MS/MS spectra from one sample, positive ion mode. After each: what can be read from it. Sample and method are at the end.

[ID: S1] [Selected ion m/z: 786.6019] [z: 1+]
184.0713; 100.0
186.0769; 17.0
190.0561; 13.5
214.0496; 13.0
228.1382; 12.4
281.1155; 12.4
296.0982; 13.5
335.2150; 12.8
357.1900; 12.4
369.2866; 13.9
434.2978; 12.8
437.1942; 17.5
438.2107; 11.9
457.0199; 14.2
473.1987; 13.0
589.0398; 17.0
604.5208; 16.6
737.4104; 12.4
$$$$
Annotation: phosphatidylcholine; PC 36:2; C44H84NO8P; [M+H]+. Elutes at 6.4 min.
Annotated peaks: 214.0496 = C12H8NO3+; 228.1382 = C15H18NO+; 434.2978 = C22H45NO5P+

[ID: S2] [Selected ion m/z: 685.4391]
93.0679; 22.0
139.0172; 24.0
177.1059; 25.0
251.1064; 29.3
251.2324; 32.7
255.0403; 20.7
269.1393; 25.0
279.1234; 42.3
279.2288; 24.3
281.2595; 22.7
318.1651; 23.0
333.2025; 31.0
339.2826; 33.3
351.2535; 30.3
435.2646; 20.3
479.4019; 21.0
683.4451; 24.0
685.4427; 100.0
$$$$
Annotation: No annotation. Elutes at 9.3 min.

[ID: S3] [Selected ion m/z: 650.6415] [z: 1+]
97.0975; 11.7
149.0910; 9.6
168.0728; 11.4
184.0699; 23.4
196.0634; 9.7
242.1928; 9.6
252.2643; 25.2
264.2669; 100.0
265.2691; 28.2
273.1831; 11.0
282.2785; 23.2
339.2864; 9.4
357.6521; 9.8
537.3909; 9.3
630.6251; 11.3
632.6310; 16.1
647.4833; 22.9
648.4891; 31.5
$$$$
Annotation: Level 3: Cer 18:1;O2/24:0 | C42H83NO3 | [M+H]+. Elutes at 10.2 min.
Annotated peaks: 264.2669 = C18H34N+; 282.2785 = C18H36NO+; 339.2864 = C21H39O3+; 632.6310 = C42H82NO2+ loss of H2O

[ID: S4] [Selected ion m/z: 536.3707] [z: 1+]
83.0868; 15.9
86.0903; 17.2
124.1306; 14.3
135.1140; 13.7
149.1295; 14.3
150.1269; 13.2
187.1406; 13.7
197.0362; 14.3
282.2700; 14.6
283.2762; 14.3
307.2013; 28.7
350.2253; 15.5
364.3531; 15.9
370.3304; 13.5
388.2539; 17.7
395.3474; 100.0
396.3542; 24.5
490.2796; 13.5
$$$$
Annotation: Lipid: LPE 22:1 (C27H54NO7P, [M+H]+). Elutes at 8.1 min.
Annotated peaks: 150.1269 = C10H16N+; 307.2013 = C15H32O4P+; 364.3531 = C24H46NO+; 370.3304 = C22H44NO3+; 395.3474 = C25H47O3+

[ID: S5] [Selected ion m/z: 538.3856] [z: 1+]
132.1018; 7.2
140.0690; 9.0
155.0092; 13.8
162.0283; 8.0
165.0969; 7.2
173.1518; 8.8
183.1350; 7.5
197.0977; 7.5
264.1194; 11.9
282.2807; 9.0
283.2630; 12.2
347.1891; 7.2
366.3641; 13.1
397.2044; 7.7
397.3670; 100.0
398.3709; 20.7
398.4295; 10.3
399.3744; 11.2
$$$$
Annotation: lysophosphatidylethanolamine; LPE 22:0; C27H56NO7P; [M+H]+. Elutes at 8.9 min.
Annotated peaks: 132.1018 = C6H14NO2+; 140.0690 = C7H10NO2+; 155.0092 = C3H8O5P+; 173.1518 = C10H21O2+; 283.2630 = C18H35O2+; 397.3670 = C25H49O3+

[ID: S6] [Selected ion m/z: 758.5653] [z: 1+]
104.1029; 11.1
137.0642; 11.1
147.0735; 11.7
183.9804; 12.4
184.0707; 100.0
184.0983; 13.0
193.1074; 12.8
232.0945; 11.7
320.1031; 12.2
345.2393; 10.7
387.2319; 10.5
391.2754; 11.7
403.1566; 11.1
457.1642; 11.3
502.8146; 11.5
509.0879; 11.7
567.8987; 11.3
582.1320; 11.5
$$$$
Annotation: [M+H]+ of PC 34:2, C42H80NO8P (rule-based lipid annotation). Elutes at 6.0 min.
Annotated peaks: 193.1074 = C8H17O5+; 345.2393 = C22H33O3+; 387.2319 = C27H31O2+

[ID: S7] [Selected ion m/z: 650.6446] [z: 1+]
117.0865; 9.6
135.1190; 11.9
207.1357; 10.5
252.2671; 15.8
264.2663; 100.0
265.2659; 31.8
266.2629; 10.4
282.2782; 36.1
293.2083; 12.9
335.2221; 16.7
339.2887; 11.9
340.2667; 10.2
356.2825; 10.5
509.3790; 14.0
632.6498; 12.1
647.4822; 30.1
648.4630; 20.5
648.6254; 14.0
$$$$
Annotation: Cer 18:1;O2/24:0, C42H83NO3, [M+H]+; ceramide by its class-specific fragments. Elutes at 10.7 min.
Annotated peaks: 207.1357 = C13H19O2+; 252.2671 = C17H34N+; 264.2663 = C18H34N+; 282.2782 = C18H36NO+; 339.2887 = C21H39O3+

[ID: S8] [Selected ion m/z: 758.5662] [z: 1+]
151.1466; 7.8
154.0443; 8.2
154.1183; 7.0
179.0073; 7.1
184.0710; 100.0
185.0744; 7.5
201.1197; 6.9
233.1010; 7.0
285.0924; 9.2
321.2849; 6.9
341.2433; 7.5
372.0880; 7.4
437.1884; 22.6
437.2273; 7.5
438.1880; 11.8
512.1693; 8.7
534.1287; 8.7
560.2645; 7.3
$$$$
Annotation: Level 3: PC 34:2 | C42H80NO8P | [M+H]+. Elutes at 6.3 min.
Annotated peaks: 151.1466 = C11H19+; 437.2273 = C20H38O8P+

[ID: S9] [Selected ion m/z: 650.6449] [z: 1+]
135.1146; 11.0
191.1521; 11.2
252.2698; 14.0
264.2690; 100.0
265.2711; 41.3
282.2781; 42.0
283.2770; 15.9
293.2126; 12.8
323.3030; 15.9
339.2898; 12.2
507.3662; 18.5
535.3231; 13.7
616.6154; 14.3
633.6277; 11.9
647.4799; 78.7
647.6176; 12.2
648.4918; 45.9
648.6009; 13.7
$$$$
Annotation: Cer 18:1;O2/24:0, C42H83NO3, [M+H]+; ceramide by its class-specific fragments. Elutes at 10.6 min.
Annotated peaks: 252.2698 = C17H34N+; 264.2690 = C18H34N+; 282.2781 = C18H36NO+; 339.2898 = C21H39O3+

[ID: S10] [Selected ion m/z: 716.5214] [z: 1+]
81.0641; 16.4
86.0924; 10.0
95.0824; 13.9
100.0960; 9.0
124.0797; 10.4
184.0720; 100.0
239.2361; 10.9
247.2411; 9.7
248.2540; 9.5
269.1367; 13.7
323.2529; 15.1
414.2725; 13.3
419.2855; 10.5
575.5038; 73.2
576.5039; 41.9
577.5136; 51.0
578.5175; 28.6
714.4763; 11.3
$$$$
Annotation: Ion formula C39H75NO8P+; adduct and structure open. Class: Glycerophospholipids. Confidence 0.99. Elutes at 7.6 min.
Annotated peaks: 239.2361 = C16H31O+; 247.2411 = C18H31+; 269.1367 = C14H21O5+; 575.5038 = C37H67O4+

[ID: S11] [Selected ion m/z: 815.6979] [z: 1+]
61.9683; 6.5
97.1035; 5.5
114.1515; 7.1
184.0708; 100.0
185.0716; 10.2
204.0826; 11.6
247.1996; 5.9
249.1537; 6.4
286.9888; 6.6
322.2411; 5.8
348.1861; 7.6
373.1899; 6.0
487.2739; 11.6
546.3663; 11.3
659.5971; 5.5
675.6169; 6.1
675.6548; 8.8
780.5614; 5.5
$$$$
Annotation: Lipid: SM 42:1;O2 (C47H95N2O6P, [M+H]+). Elutes at 7.3 min.
Annotated peaks: 247.1996 = C12H27N2O3+

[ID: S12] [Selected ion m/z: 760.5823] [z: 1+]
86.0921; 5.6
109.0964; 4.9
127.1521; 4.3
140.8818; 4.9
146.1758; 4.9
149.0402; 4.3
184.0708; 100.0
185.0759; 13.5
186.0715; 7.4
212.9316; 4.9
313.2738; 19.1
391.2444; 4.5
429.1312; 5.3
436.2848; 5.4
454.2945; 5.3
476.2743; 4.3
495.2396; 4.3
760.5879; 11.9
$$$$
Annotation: Lipid: PC 34:1 (C42H82NO8P, [M+H]+). Elutes at 6.7 min.
Annotated peaks: 313.2738 = C19H37O3+; 391.2444 = C23H35O5+; 454.2945 = C21H45NO7P+; 476.2743 = C23H43NO7P+; 760.5879 = precursor

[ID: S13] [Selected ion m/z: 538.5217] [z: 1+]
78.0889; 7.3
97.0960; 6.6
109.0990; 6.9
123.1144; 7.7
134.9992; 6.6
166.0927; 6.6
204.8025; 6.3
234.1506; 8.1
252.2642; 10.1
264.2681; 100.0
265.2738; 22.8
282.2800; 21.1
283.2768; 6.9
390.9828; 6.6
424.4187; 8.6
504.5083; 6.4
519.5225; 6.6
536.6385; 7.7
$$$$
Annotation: ceramide; Cer 18:1;O2/16:0; C34H67NO3; [M+H]+. Double-bond positions are not determined. Elutes at 12.6 min.
Annotated peaks: 264.2681 = C18H34N+; 282.2800 = C18H36NO+

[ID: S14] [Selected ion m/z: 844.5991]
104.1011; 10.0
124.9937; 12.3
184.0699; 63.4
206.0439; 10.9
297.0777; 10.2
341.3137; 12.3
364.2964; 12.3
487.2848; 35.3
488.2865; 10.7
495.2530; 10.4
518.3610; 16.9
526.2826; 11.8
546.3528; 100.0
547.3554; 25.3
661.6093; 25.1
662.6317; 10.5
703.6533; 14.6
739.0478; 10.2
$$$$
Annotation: Unknown. Elutes at 7.3 min.

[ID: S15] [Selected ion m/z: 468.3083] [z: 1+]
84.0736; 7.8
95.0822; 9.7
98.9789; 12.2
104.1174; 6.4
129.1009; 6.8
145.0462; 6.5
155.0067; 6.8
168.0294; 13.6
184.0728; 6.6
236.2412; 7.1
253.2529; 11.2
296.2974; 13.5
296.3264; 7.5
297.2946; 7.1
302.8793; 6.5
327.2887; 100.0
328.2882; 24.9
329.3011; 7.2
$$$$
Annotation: Ion formula C22H47NO7P+; adduct and structure open. Confidence 0.99. Elutes at 7.0 min.
Annotated peaks: 168.0294 = C7H6NO4+; 253.2529 = C17H33O+; 327.2887 = C20H39O3+; 329.3011 = C20H41O3+

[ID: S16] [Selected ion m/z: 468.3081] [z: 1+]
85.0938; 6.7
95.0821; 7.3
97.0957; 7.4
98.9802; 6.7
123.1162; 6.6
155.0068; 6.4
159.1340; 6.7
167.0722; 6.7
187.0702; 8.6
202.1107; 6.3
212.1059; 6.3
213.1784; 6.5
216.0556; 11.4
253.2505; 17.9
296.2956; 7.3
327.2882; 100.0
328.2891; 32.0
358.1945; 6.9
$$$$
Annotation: [M+H]+ of LPE 17:0, C22H46NO7P (rule-based lipid annotation). Branching and the place of the chain on the backbone are not determined. Elutes at 7.0 min.
Annotated peaks: 123.1162 = C9H15+; 212.1059 = C14H14NO+; 253.2505 = C17H33O+; 296.2956 = C19H38NO+; 327.2882 = C20H39O3+

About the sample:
Study organism: Homo sapiens
Acquired on: maXis
Preparation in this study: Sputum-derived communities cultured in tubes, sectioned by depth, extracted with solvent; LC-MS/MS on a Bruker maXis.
Run details: material: sputum culture section; treatment: tobramycin
Dataset: 3D WinCF Tubes
Tags: cystic fibrosis
MassIVE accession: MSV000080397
